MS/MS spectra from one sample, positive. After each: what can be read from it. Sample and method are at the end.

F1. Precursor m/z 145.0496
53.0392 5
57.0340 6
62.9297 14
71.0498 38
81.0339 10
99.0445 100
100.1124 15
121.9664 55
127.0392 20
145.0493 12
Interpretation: The ion is C6H9O4+. May be an in-source fragment. RT = 4.8 min.
Assigned peaks: 53.0392 C4H5+ (C2H4O4 lost); 57.0340 C3H5O+ (C3H4O3 lost); 71.0498 C4H7O+ (C2H2O3 lost); 81.0339 C5H5O+ (CH2O2 + H2O lost); 99.0445 C5H7O2+ (CH2O2 lost); 127.0392 C6H7O3+ (H2O lost); 145.0493 precursor

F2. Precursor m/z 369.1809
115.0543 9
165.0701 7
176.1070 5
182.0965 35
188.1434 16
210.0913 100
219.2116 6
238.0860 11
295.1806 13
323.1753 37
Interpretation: Ion C21H25N2O4+, likely [M+H]+ of C21H24N2O4; structure open. RT = 4.8 min.
Assigned peaks: 115.0543 C9H7+; 165.0701 C13H9+; 176.1070 C11H14NO+; 182.0965 C13H12N+; 188.1434 C13H18N+; 210.0913 C14H12NO+; 238.0860 C15H12NO2+; 295.1806 C19H23N2O+ (C2H2O3 lost); 323.1753 C20H23N2O2+ (CH2O2 lost)

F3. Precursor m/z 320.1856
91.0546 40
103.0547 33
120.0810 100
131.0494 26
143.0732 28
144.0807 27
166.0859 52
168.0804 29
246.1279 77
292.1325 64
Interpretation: Ion C18H26NO4+, likely [M+H]+ of C18H25NO4; structure open. Class: Carboxylic acids and derivatives. RT = 4.9 min.
Assigned peaks: 91.0546 C7H7+; 103.0547 C8H7+; 120.0810 C8H10N+; 131.0494 C9H7O+; 143.0732 C10H9N+•; 144.0807 C10H10N+; 166.0859 C9H12NO2+; 168.0804 C12H10N+
Ranked candidates for C18H25NO4 [M+H]+: O=CCCCCCCCC(=O)NC(Cc1ccccc1)C(=O)O (in silico), p=0.06; CC(=O)CCCCCCC(=O)NC(Cc1ccccc1)C(=O)O (in silico), p=0.05; not listed, p=0.89

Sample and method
Listed for the study as a whole: Botrytis cinerea, Bacillus subtilis
Mass spectrometer: Q Exactive HF
Sample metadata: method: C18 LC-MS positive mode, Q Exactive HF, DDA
Data set: Botrytis-Bacillus - Interaction
Accession: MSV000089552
